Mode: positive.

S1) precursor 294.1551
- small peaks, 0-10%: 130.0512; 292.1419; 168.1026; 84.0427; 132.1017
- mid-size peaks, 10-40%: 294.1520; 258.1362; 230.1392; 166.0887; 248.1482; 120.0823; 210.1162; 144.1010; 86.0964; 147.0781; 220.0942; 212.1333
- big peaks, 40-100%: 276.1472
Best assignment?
Ion C12H24NO7+, likely [M+H]+ of C12H23NO7; structure open. Estimated probability 0.98. Eluted at 1.2 min.
Annotated peaks: m/z 86.0964 C5H12N+; m/z 120.0823 C8H10N+ (C4H14O7 lost); m/z 130.0512 C5H8NO3+ (C7H16O4 lost); m/z 132.1017 C6H14NO2+ (C6H10O5 lost); m/z 144.1010 C7H14NO2+ (C5H10O5 lost); m/z 166.0887 C9H12NO2+ (C3H12O5 lost); m/z 168.1026 C9H14NO2+ (C3H10O5 lost); m/z 230.1392 C11H20NO4+ (CH2O2 + H2O lost); m/z 248.1482 C11H22NO5+ (CH2O2 lost); m/z 258.1362 C12H20NO5+ (2 H2O lost); m/z 276.1472 C12H22NO6+ (H2O lost)
Structure candidates for C12H23NO7 [M+H]+, most likely first: CC(C)CC(NC(C=O)C(O)C(O)C(O)CO)C(=O)O 0.07; CC(C)CC(NCC(=O)C(O)C(O)C(O)CO)C(=O)O 0.06; not listed 0.87

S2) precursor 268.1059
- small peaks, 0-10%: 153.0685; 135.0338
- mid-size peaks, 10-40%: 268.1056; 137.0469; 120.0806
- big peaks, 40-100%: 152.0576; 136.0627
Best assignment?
Ion C10H14N5O4+, likely [M+H]+ of C10H13N5O4; structure open. Estimated probability 0.94. Eluted at 1.0 min.
Annotated peaks: m/z 120.0806 C8H10N+ (C2H4N4O4 lost); m/z 136.0627 C5H6N5+ (C5H8O4 lost); m/z 137.0469 C5H5N4O+ (C5H9NO3 lost); m/z 152.0576 C5H6N5O+ (C5H8O3 lost); m/z 268.1056 C10H14N5O4+ precursor
Structure candidates for C10H13N5O4 [M+H]+, most likely first: 2'-Deoxyguanosine, N=c1nc(O)c2ncn(C3CC(O)C(CO)O3)c2[nH]1 0.20; Nc1nc(=O)c2ncn(C3OC(CO)CC3O)c2[nH]1 0.06; Oxetanocin G, N=c1nc(O)c2ncn(C3OC(CO)C3CO)c2[nH]1 0.04; not listed 0.70

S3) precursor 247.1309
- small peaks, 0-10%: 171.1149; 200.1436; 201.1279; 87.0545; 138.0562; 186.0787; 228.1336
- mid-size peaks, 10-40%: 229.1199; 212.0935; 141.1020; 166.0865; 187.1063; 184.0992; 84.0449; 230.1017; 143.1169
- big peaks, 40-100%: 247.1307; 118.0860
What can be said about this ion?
Ion C10H19N2O5+, likely [M+H]+ of C10H18N2O5; structure open. Class: Carboxylic acids and derivatives. Estimated probability 0.97. Eluted at 1.3 min.
Annotated peaks: m/z 84.0449 C4H6NO+ (C6H13NO4 lost); m/z 87.0545 C3H7N2O+ (C7H12O4 lost); m/z 118.0860 C5H12NO2+ (C5H7NO3 lost); m/z 138.0562 C7H8NO2+ (C3H11NO3 lost); m/z 141.1020 C7H13N2O+ (C3H6O4 lost); m/z 143.1169 C7H15N2O+ (C3H4O4 lost); m/z 166.0865 C9H12NO2+ (CH7NO3 lost); m/z 171.1149 C8H15N2O2+ (C2H4O3 lost); m/z 184.0992 C9H14NO3+ (CH5NO2 lost); m/z 186.0787 C8H12NO4+ (C2H7NO lost); m/z 212.0935 C10H14NO4+ (H2O + NH3 lost); m/z 229.1199 C10H17N2O4+ (H2O lost); m/z 230.1017 C10H16NO5+ (NH3 lost); m/z 247.1307 C10H19N2O5+ precursor
Structure candidates for C10H18N2O5 [M+H]+, most likely first: gamma-glutamylvaline, CC(C)C(NC(=O)CCC(N)C(=O)O)C(=O)O 0.15; not listed 0.85

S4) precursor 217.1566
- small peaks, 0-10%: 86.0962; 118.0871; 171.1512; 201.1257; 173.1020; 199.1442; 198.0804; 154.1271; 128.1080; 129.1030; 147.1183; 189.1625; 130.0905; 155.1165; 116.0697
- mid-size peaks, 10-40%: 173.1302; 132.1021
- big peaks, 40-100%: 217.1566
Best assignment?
Ion C10H21N2O3+, likely [M+H]+ of C10H20N2O3; structure open. Class: Carboxylic acids and derivatives. Estimated probability 0.97. Eluted at 1.0 min.
Annotated peaks: m/z 86.0962 C5H12N+ (C5H9NO3 lost); m/z 116.0697 C5H10NO2+ (C5H11NO lost); m/z 118.0871 C5H12NO2+ (C5H9NO lost); m/z 128.1080 C7H14NO+ (C3H7NO2 lost); m/z 129.1030 C6H13N2O+ (C4H8O2 lost); m/z 132.1021 C6H14NO2+ (C4H7NO lost); m/z 171.1512 C9H19N2O+ (CH2O2 lost); m/z 173.1302 C8H17N2O2+ (C2H4O lost); m/z 189.1625 C9H21N2O2+ (CO lost); m/z 199.1442 C10H19N2O2+ (H2O lost); m/z 201.1257 C9H17N2O3+ (CH4 lost); m/z 217.1566 C10H21N2O3+ precursor

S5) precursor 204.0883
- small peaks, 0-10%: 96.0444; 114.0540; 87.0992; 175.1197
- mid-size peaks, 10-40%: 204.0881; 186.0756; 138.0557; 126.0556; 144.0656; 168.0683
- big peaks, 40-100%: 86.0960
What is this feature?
Ion formula C8H14NO5+; adduct and structure open. Class: Organooxygen compounds. Estimated probability 1.00. Eluted at 0.8 min.
Annotated peaks: m/z 86.0960 C5H12N+ (C3H2O5 lost); m/z 96.0444 C5H6NO+ (C3H8O4 lost); m/z 114.0540 C5H8NO2+ (C3H6O3 lost); m/z 126.0556 C6H8NO2+ (C2H6O3 lost); m/z 138.0557 C7H8NO2+ (CH6O3 lost); m/z 144.0656 C6H10NO3+ (C2H4O2 lost); m/z 186.0756 C8H12NO4+ (H2O lost); m/z 204.0881 C8H14NO5+ precursor

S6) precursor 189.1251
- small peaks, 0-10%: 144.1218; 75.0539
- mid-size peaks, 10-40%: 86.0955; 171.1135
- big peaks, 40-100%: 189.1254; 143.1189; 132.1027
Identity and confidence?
Ion formula C8H17N2O3+; adduct and structure open. Class: Carboxylic acids and derivatives. Estimated probability 1.00. Eluted at 1.2 min.
Annotated peaks: m/z 75.0539 C2H7N2O+ (C6H10O2 lost); m/z 86.0955 C5H12N+ (C3H5NO3 lost); m/z 132.1027 C6H14NO2+ (C2H3NO lost); m/z 143.1189 C7H15N2O+ (CH2O2 lost); m/z 171.1135 C8H15N2O2+ (H2O lost); m/z 189.1254 C8H17N2O3+ precursor

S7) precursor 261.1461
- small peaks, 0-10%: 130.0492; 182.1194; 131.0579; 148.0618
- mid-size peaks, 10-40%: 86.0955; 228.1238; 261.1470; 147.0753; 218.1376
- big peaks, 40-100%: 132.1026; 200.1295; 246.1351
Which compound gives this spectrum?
Ion C11H21N2O5+, likely [M+H]+ of C11H20N2O5; structure open. Class: Carboxylic acids and derivatives. Estimated probability 0.93. Eluted at 0.6 min.
Annotated peaks: m/z 86.0955 C5H12N+ (C6H9NO5 lost); m/z 130.0492 C5H8NO3+ (C6H13NO2 lost); m/z 132.1026 C6H14NO2+ (C5H7NO3 lost); m/z 148.0618 C5H10NO4+ (C6H11NO lost); m/z 182.1194 C10H16NO2+ (CH5NO3 lost); m/z 200.1295 C10H18NO3+ (CH3NO2 lost); m/z 218.1376 C10H20NO4+ (HNCO lost); m/z 261.1470 C11H21N2O5+ precursor
Structure candidates for C11H20N2O5 [M+H]+, most likely first: gamma-Glutamylleucine, CC(C)CC(NC(=O)CCC(N)C(=O)O)C(=O)O 0.22; gamma-Glu-Ile, CCC(C)C(NC(=O)CCC(N)C(=O)O)C(=O)O 0.09; 2-[[(4S)-4-amino-4-carboxybutanoyl]amino]hexanoic acid, CCCCC(NC(=O)CCC(N)C(=O)O)C(=O)O 0.05; Glu-Leu, CC(C)CC(NC(=O)C(N)CCC(=O)O)C(=O)O 0.04; not listed 0.60

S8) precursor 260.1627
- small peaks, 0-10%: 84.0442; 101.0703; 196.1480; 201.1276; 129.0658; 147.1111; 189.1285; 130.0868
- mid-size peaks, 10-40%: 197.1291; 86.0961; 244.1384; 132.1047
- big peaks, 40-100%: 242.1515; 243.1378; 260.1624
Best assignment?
Ion C11H22N3O4+, likely [M+H]+ of C11H21N3O4; structure open. Class: Carboxylic acids and derivatives. Estimated probability 0.98. Eluted at 1.1 min.
Annotated peaks: m/z 84.0442 C4H6NO+ (C7H16N2O3 lost); m/z 86.0961 C5H12N+ (C6H10N2O4 lost); m/z 101.0703 C4H9N2O+ (C7H13NO3 lost); m/z 129.0658 C5H9N2O2+ (C6H13NO2 lost); m/z 130.0868 C6H12NO2+ (C5H10N2O2 lost); m/z 197.1291 C10H17N2O2+ (CH5NO2 lost); m/z 242.1515 C11H20N3O3+ (H2O lost); m/z 260.1624 C11H22N3O4+ precursor

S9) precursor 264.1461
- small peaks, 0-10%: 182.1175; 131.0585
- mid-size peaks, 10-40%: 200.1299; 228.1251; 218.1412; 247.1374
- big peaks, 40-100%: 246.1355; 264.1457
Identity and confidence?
Ion C11H22NO6+, likely [M+H]+ of C11H21NO6; structure open. Class: Carboxylic acids and derivatives. Estimated probability 0.99. Eluted at 0.7 min.
Annotated peaks: m/z 182.1175 C10H16NO2+ (CH6O4 lost); m/z 200.1299 C10H18NO3+ (CH2O2 + H2O lost); m/z 218.1412 C10H20NO4+ (CH2O2 lost); m/z 228.1251 C11H18NO4+ (2 H2O lost); m/z 246.1355 C11H20NO5+ (H2O lost); m/z 264.1457 C11H22NO6+ precursor
Structure candidates for C11H21NO6 [M+H]+, most likely first: CC(C)CC(NCC(=O)C(O)C(O)CO)C(=O)O 0.19; CC(C)CC(NCC1(O)OCC(O)C1O)C(=O)O (in silico) 0.11; CCC(C)C(NCC(=O)C(O)C(O)CO)C(=O)O 0.04; not listed 0.66

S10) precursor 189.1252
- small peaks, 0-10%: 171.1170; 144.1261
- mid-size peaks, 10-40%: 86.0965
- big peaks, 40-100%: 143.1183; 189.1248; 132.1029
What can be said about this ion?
Neutral formula C8H16N2O3 ([M+H]+); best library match Gly-Leu, SMILES CC(C)CC(NC(=O)CN)C(=O)O. Ambiguous: Gly-Ile (CCC(C)C(N=C(O)CN)C(=O)O) fits too. Belongs to Organic acids and derivatives / Carboxylic acids and derivatives. Eluted at 1.2 min.
Annotated peaks: m/z 86.0965 C5H12N+ (C3H5NO3 lost); m/z 132.1029 C6H14NO2+ (C2H3NO lost); m/z 143.1183 C7H15N2O+ (CH2O2 lost); m/z 189.1248 C8H17N2O3+ precursor

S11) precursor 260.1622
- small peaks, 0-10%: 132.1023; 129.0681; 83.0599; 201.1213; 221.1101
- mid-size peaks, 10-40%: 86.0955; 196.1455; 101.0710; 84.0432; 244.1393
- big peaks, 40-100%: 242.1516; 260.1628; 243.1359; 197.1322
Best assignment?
Ion C11H22N3O4+, likely [M+H]+ of C11H21N3O4; structure open. Class: Carboxylic acids and derivatives. Estimated probability 0.98. Eluted at 1.1 min.
Annotated peaks: m/z 83.0599 C4H7N2+ (C7H15NO4 lost); m/z 84.0432 C4H6NO+ (C7H16N2O3 lost); m/z 86.0955 C5H12N+ (C6H10N2O4 lost); m/z 101.0710 C4H9N2O+ (C7H13NO3 lost); m/z 129.0681 C5H9N2O2+ (C6H13NO2 lost); m/z 132.1023 C6H14NO2+ (C5H8N2O2 lost); m/z 196.1455 C10H18N3O+ (CH2O2 + H2O lost); m/z 242.1516 C11H20N3O3+ (H2O lost); m/z 243.1359 C11H19N2O4+ (NH3 lost); m/z 260.1628 C11H22N3O4+ precursor

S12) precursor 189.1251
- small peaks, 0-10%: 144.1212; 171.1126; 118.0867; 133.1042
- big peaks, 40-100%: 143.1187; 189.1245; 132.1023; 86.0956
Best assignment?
Ion formula C8H17N2O3+; adduct and structure open. Class: Carboxylic acids and derivatives. Estimated probability 1.00. Eluted at 1.2 min.
Annotated peaks: m/z 86.0956 C5H12N+ (C3H5NO3 lost); m/z 118.0867 C5H12NO2+ (C3H5NO lost); m/z 132.1023 C6H14NO2+ (C2H3NO lost); m/z 143.1187 C7H15N2O+ (CH2O2 lost); m/z 171.1126 C8H15N2O2+ (H2O lost); m/z 189.1245 C8H17N2O3+ precursor

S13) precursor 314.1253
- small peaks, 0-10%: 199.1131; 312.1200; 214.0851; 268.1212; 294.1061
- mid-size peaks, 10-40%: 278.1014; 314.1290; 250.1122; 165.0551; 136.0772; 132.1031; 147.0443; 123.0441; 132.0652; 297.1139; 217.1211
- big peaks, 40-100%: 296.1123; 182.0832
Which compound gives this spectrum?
Ion C14H20NO7+, likely [M+H]+ of C14H19NO7; structure open. Estimated probability 0.77. Eluted at 0.7 min.
Annotated peaks: m/z 123.0441 C7H7O2+ (C7H13NO5 lost); m/z 132.0652 C5H10NO3+ (C9H10O4 lost); m/z 132.1031 C6H14NO2+ (C8H6O5 lost); m/z 136.0772 C8H10NO+ (C6H10O6 lost); m/z 147.0443 C9H7O2+ (C5H13NO5 lost); m/z 165.0551 C9H9O3+ (C5H11NO4 lost); m/z 182.0832 C9H12NO3+ (C5H8O4 lost); m/z 268.1212 C13H18NO5+ (CH2O2 lost); m/z 278.1014 C14H16NO5+ (2 H2O lost); m/z 296.1123 C14H18NO6+ (H2O lost)

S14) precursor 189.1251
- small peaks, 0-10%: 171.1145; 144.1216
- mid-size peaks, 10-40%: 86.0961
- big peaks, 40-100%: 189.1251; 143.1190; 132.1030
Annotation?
Ion formula C8H17N2O3+; adduct and structure open. Class: Carboxylic acids and derivatives. Estimated probability 1.00. Eluted at 1.2 min.
Annotated peaks: m/z 86.0961 C5H12N+ (C3H5NO3 lost); m/z 132.1030 C6H14NO2+ (C2H3NO lost); m/z 143.1190 C7H15N2O+ (CH2O2 lost); m/z 171.1145 C8H15N2O2+ (H2O lost); m/z 189.1251 C8H17N2O3+ precursor

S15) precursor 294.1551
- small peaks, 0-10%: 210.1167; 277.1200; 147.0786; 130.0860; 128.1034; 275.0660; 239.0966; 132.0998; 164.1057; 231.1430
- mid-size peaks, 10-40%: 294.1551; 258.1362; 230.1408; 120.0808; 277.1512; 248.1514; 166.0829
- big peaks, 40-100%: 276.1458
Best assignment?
Ion C12H24NO7+, likely [M+H]+ of C12H23NO7; structure open. Estimated probability 0.72. Eluted at 1.2 min.
Annotated peaks: m/z 120.0808 C8H10N+ (C4H14O7 lost); m/z 130.0860 C6H12NO2+ (C6H12O5 lost); m/z 230.1408 C11H20NO4+ (CH2O2 + H2O lost); m/z 248.1514 C11H22NO5+ (CH2O2 lost); m/z 258.1362 C12H20NO5+ (2 H2O lost); m/z 276.1458 C12H22NO6+ (H2O lost); m/z 294.1551 C12H24NO7+ precursor

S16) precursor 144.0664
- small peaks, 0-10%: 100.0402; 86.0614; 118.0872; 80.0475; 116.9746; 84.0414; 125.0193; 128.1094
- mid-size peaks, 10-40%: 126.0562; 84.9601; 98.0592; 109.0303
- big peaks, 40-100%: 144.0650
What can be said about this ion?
Ion formula C6H10NO3+; adduct and structure open. May be an in-source fragment. Estimated probability 0.99. Eluted at 0.9 min.
Annotated peaks: m/z 86.0614 C4H8NO+ (C2H2O2 lost); m/z 98.0592 C5H8NO+ (CH2O2 lost); m/z 100.0402 C4H6NO2+ (C2H4O lost); m/z 109.0303 C6H5O2+ (H2O + NH3 lost); m/z 126.0562 C6H8NO2+ (H2O lost); m/z 144.0650 C6H10NO3+ precursor

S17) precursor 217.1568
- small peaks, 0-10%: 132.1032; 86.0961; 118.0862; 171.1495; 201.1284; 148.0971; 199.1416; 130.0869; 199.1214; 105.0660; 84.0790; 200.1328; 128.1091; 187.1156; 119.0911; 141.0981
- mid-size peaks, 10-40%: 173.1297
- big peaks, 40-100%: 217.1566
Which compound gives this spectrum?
Ion C10H21N2O3+, likely [M+H]+ of C10H20N2O3; structure open. Class: Carboxylic acids and derivatives. Estimated probability 0.96. Eluted at 1.0 min.
Annotated peaks: m/z 86.0961 C5H12N+ (C5H9NO3 lost); m/z 105.0660 C3H9N2O2+ (C7H12O lost); m/z 118.0862 C5H12NO2+ (C5H9NO lost); m/z 128.1091 C7H14NO+ (C3H7NO2 lost); m/z 130.0869 C6H12NO2+ (C4H9NO lost); m/z 132.1032 C6H14NO2+ (C4H7NO lost); m/z 148.0971 C6H14NO3+ (C4H7N lost); m/z 171.1495 C9H19N2O+ (CH2O2 lost); m/z 173.1297 C8H17N2O2+ (C2H4O lost); m/z 217.1566 C10H21N2O3+ precursor

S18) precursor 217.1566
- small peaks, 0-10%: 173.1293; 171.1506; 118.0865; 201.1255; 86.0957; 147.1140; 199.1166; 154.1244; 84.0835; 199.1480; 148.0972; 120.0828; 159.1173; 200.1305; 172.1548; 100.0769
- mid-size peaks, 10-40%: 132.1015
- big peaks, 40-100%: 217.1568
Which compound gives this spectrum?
Ion C10H21N2O3+, likely [M+H]+ of C10H20N2O3; structure open. Class: Carboxylic acids and derivatives. Estimated probability 0.92. Eluted at 1.0 min.
Annotated peaks: m/z 86.0957 C5H12N+ (C5H9NO3 lost); m/z 100.0769 C5H10NO+ (C5H11NO2 lost); m/z 118.0865 C5H12NO2+ (C5H9NO lost); m/z 120.0828 C8H10N+ (C2H11NO3 lost); m/z 132.1015 C6H14NO2+ (C4H7NO lost); m/z 147.1140 C6H15N2O2+ (C4H6O lost); m/z 148.0972 C6H14NO3+ (C4H7N lost); m/z 154.1244 C9H16NO+ (CH5NO2 lost); m/z 171.1506 C9H19N2O+ (CH2O2 lost); m/z 173.1293 C8H17N2O2+ (C2H4O lost); m/z 200.1305 C10H18NO3+ (NH3 lost); m/z 201.1255 C9H17N2O3+ (CH4 lost); m/z 217.1568 C10H21N2O3+ precursor

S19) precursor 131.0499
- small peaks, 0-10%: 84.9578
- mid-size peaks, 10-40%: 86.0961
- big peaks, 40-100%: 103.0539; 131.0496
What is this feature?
No annotation. Eluted at 1.1 min.

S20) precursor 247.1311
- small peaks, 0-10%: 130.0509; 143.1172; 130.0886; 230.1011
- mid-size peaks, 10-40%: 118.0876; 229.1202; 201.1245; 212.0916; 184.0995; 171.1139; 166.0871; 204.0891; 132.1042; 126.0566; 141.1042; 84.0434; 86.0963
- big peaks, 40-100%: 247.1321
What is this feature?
Ion C10H19N2O5+, likely [M+H]+ of C10H18N2O5; structure open. Class: Carboxylic acids and derivatives. Estimated probability 0.95. Eluted at 1.3 min.
Annotated peaks: m/z 84.0434 C4H6NO+ (C6H13NO4 lost); m/z 86.0963 C5H12N+ (C5H7NO5 lost); m/z 118.0876 C5H12NO2+ (C5H7NO3 lost); m/z 126.0566 C6H8NO2+ (C4H11NO3 lost); m/z 130.0509 C5H8NO3+ (C5H11NO2 lost); m/z 130.0886 C6H12NO2+ (C4H7NO3 lost); m/z 132.1042 C6H14NO2+ (C4H5NO3 lost); m/z 141.1042 C7H13N2O+ (C3H6O4 lost); m/z 143.1172 C7H15N2O+ (C3H4O4 lost); m/z 166.0871 C9H12NO2+ (CH7NO3 lost); m/z 171.1139 C8H15N2O2+ (C2H4O3 lost); m/z 184.0995 C9H14NO3+ (CH5NO2 lost); m/z 201.1245 C9H17N2O3+ (CH2O2 lost); m/z 204.0891 C8H14NO5+ (C2H5N lost); m/z 212.0916 C10H14NO4+ (H2O + NH3 lost); m/z 229.1202 C10H17N2O4+ (H2O lost); m/z 230.1011 C10H16NO5+ (NH3 lost); m/z 247.1321 C10H19N2O5+ precursor
Structure candidates for C10H18N2O5 [M+H]+, most likely first: gamma-glutamylvaline, CC(C)C(NC(=O)CCC(N)C(=O)O)C(=O)O 0.15; not listed 0.85

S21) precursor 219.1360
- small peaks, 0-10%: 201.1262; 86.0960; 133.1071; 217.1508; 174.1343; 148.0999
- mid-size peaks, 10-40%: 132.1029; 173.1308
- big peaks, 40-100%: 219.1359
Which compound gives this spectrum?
Ion formula C9H19N2O4+; adduct and structure open. Class: Carboxylic acids and derivatives. Estimated probability 1.00. Eluted at 1.1 min.
Annotated peaks: m/z 86.0960 C5H12N+ (C4H7NO4 lost); m/z 132.1029 C6H14NO2+ (C3H5NO2 lost); m/z 173.1308 C8H17N2O2+ (CH2O2 lost); m/z 201.1262 C9H17N2O3+ (H2O lost); m/z 219.1359 C9H19N2O4+ precursor

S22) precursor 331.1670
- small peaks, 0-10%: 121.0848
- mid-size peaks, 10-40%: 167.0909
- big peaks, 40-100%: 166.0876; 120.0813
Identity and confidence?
Ion formula C18H23N2O4+; adduct and structure open. Class: Carboxylic acids and derivatives. Estimated probability 1.00. Eluted at 1.1 min.
Annotated peaks: m/z 120.0813 C8H10N+; m/z 166.0876 C9H12NO2+ (C9H11NO2 lost)

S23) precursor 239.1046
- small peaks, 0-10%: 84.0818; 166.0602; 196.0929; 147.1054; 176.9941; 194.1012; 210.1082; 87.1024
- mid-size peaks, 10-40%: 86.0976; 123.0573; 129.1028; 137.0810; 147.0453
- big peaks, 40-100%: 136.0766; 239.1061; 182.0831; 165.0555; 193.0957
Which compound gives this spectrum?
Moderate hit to Gly-Tyr, NCC(=O)NC(Cc1ccc(O)cc1)C(=O)O; C11H14N2O4 as [M+H]+. The formula is firmer than the structure. (Organic acids and derivatives / Carboxylic acids and derivatives). Eluted at 0.9 min.
Annotated peaks: m/z 84.0818 C5H10N+ (C6H5NO4 lost); m/z 86.0976 C5H12N+ (C6H3NO4 lost); m/z 123.0573 C6H7N2O+ (C5H8O3 lost); m/z 136.0766 C8H10NO+ (C3H5NO3 lost); m/z 147.0453 C9H7O2+ (C2H8N2O2 lost); m/z 165.0555 C9H9O3+ (C2H6N2O lost); m/z 182.0831 C9H12NO3+ (C2H3NO lost); m/z 239.1061 C11H15N2O4+ precursor

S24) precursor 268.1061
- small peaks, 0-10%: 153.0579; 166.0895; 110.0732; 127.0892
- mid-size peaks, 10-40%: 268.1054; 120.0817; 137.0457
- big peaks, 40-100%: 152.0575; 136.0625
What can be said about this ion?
Ion C10H14N5O4+, likely [M+H]+ of C10H13N5O4; structure open. Class: Purine nucleosides. Estimated probability 0.95. Eluted at 1.0 min.
Annotated peaks: m/z 120.0817 C8H10N+ (C2H4N4O4 lost); m/z 136.0625 C5H6N5+ (C5H8O4 lost); m/z 137.0457 C5H5N4O+ (C5H9NO3 lost); m/z 152.0575 C5H6N5O+ (C5H8O3 lost); m/z 268.1054 C10H14N5O4+ precursor
Structure candidates for C10H13N5O4 [M+H]+, most likely first: 2'-Deoxyguanosine, N=c1nc(O)c2ncn(C3CC(O)C(CO)O3)c2[nH]1 0.20; O=c1[nH]c(NC2CC(O)C(CO)O2)nc2nc[nH]c12 0.04; not listed 0.76

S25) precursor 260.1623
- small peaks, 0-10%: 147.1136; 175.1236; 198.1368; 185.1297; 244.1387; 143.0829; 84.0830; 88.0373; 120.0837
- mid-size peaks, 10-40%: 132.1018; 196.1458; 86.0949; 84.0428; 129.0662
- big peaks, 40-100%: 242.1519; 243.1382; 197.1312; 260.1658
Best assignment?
Ion C11H22N3O4+, likely [M+H]+ of C11H21N3O4; structure open. Class: Carboxylic acids and derivatives. Estimated probability 0.95. Eluted at 1.1 min.
Annotated peaks: m/z 129.0662 C5H9N2O2+ (C6H13NO2 lost); m/z 132.1018 C6H14NO2+ (C5H8N2O2 lost); m/z 143.0829 C6H11N2O2+ (C5H11NO2 lost); m/z 147.1136 C6H15N2O2+ (C5H7NO2 lost); m/z 185.1297 C9H17N2O2+ (C2H5NO2 lost); m/z 196.1458 C10H18N3O+ (CH2O2 + H2O lost); m/z 197.1312 C10H17N2O2+ (CH5NO2 lost); m/z 242.1519 C11H20N3O3+ (H2O lost)

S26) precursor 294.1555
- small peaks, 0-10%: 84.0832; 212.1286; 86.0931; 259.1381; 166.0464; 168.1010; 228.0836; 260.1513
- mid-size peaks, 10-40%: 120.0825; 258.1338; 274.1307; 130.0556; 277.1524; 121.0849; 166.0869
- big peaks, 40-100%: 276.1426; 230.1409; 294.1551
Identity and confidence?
Ion C12H24NO7+, likely [M+H]+ of C12H23NO7; structure open. Estimated probability 0.95. Eluted at 1.3 min.
Annotated peaks: m/z 120.0825 C8H10N+ (C4H14O7 lost); m/z 166.0869 C9H12NO2+ (C3H12O5 lost); m/z 168.1010 C9H14NO2+ (C3H10O5 lost); m/z 212.1286 C11H18NO3+ (CH6O4 lost); m/z 230.1409 C11H20NO4+ (CH2O2 + H2O lost); m/z 258.1338 C12H20NO5+ (2 H2O lost); m/z 276.1426 C12H22NO6+ (H2O lost); m/z 294.1551 C12H24NO7+ precursor
Structure candidates for C12H23NO7 [M+H]+, most likely first: CC(C)CC(NC(C=O)C(O)C(O)C(O)CO)C(=O)O 0.32; CCC(C)C(NC(C=O)C(O)C(O)C(O)CO)C(=O)O (in silico) 0.07; not listed 0.61

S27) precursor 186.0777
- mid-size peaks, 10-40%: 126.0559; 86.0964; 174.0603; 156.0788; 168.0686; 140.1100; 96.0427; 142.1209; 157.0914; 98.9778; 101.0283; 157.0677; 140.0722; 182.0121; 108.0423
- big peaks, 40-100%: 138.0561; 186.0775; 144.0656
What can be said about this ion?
Ion formula C8H12NO4+; adduct and structure open. Estimated probability 0.96. Eluted at 0.8 min.
Annotated peaks: m/z 86.0964 C5H12N+ (C3O4 lost); m/z 126.0559 C6H8NO2+ (C2H4O2 lost); m/z 138.0561 C7H8NO2+ (CH4O2 lost); m/z 140.0722 C7H10NO2+ (CH2O2 lost); m/z 144.0656 C6H10NO3+ (C2H2O lost); m/z 186.0775 C8H12NO4+ precursor

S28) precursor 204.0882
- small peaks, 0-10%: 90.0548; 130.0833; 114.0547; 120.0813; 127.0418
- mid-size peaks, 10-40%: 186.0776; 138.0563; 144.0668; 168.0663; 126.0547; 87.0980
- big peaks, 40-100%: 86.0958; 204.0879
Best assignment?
Ion formula C8H14NO5+; adduct and structure open. Class: Organooxygen compounds. Estimated probability 1.00. Eluted at 0.8 min.
Annotated peaks: m/z 86.0958 C5H12N+ (C3H2O5 lost); m/z 90.0548 C3H8NO2+ (C5H6O3 lost); m/z 114.0547 C5H8NO2+ (C3H6O3 lost); m/z 126.0547 C6H8NO2+ (C2H6O3 lost); m/z 138.0563 C7H8NO2+ (CH6O3 lost); m/z 144.0668 C6H10NO3+ (C2H4O2 lost); m/z 168.0663 C8H10NO3+ (2 H2O lost); m/z 186.0776 C8H12NO4+ (H2O lost); m/z 204.0879 C8H14NO5+ precursor

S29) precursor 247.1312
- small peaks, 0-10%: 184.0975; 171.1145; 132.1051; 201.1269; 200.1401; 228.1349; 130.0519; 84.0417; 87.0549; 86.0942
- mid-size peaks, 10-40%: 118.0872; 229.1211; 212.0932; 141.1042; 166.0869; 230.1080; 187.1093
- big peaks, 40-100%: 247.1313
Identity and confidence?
Ion C10H19N2O5+, likely [M+H]+ of C10H18N2O5; structure open. Class: Carboxylic acids and derivatives. Estimated probability 0.97. Eluted at 1.3 min.
Annotated peaks: m/z 87.0549 C3H7N2O+ (C7H12O4 lost); m/z 118.0872 C5H12NO2+ (C5H7NO3 lost); m/z 130.0519 C5H8NO3+ (C5H11NO2 lost); m/z 141.1042 C7H13N2O+ (C3H6O4 lost); m/z 166.0869 C9H12NO2+ (CH7NO3 lost); m/z 171.1145 C8H15N2O2+ (C2H4O3 lost); m/z 184.0975 C9H14NO3+ (CH5NO2 lost); m/z 187.1093 C8H15N2O3+ (C2H4O2 lost); m/z 212.0932 C10H14NO4+ (H2O + NH3 lost); m/z 229.1211 C10H17N2O4+ (H2O lost); m/z 247.1313 C10H19N2O5+ precursor
Structure candidates for C10H18N2O5 [M+H]+, most likely first: gamma-glutamylvaline, CC(C)C(NC(=O)CCC(N)C(=O)O)C(=O)O 0.15; not listed 0.85

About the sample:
Organism or sample type: Mus musculus
MS platform: maXis
Preparation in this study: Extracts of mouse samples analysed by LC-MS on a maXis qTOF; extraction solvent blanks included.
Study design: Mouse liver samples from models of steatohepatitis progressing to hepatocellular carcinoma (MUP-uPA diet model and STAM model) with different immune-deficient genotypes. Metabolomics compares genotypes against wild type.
This injection: genotype: Rag1 knockout; model: MUP-uPA
Project: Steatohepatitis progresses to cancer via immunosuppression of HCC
